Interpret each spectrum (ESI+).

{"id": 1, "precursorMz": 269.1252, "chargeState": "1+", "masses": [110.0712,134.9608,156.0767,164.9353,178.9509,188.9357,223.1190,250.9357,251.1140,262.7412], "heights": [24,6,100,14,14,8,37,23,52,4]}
C11H17N4O4+; most likely C11H16N4O4 as [M+H]+. No structure assigned. Class: Carboxylic acids and derivatives. Confidence 0.98. tR 1.0 min.
Peak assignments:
251.1140 = C11H15N4O3+ loss of H2O
223.1190 = C10H15N4O2+ loss of CH2O2
156.0767 = C6H10N3O2+
110.0712 = C5H8N3+
Possible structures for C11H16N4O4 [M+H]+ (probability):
0.06 Hydroxyprolyl-Histidine, O=C(O)C(Cc1cnc[nH]1)NC(=O)C1CC(O)CN1
0.04 N-Acetyl-L-carnosine, CC(=O)NCCC(=O)NC(Cc1cnc[nH]1)C(=O)O
0.90 other

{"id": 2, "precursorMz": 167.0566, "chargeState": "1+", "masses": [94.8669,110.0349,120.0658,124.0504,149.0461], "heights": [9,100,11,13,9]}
C6H7N4O2+; most likely C6H6N4O2 as [M+H]+. No structure assigned. Confidence 0.91. tR 2.0 min.
Peak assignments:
149.0461 = C6H5N4O+ loss of H2O
124.0504 = C5H6N3O+ loss of HNCO
110.0349 = C4H4N3O+ loss of C2H3NO
Possible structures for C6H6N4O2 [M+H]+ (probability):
0.32 1-Methylxanthine, Cn1c(=O)[nH]c2nc[nH]c2c1=O
0.68 other

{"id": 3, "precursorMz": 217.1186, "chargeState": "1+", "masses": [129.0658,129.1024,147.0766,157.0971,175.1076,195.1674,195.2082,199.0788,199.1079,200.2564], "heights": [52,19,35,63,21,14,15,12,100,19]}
C9H17N2O4+; most likely C9H16N2O4 as [M+H]+. No structure assigned. Class: Carboxylic acids and derivatives. Confidence 1.00. tR 2.7 min.
Peak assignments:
199.1079 = C9H15N2O3+ loss of H2O
175.1076 = C7H15N2O3+ loss of C2H2O
157.0971 = C7H13N2O2+ loss of C2H4O2
147.0766 = C5H11N2O3+ loss of C4H6O
129.1024 = C6H13N2O+ loss of C3H4O3
129.0658 = C5H9N2O2+ loss of C4H8O2
Possible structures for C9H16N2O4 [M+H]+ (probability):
0.09 butyrylglutamine, CCCC(=O)NC(CCC(N)=O)C(=O)O
0.04 N-acetyltheanine, CCNC(=O)CCC(NC(C)=O)C(=O)O
0.87 other

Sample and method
Sample origin: Homo sapiens
MS platform: LTQ Orbitrap
Study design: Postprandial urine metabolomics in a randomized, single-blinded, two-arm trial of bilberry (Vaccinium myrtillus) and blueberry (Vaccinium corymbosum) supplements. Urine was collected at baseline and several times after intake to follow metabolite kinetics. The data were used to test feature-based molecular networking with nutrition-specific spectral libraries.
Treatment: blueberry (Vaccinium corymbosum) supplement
Material: urine
Time: 360 min
Method: positive ionization, DDA, LTQ Orbitrap
Project: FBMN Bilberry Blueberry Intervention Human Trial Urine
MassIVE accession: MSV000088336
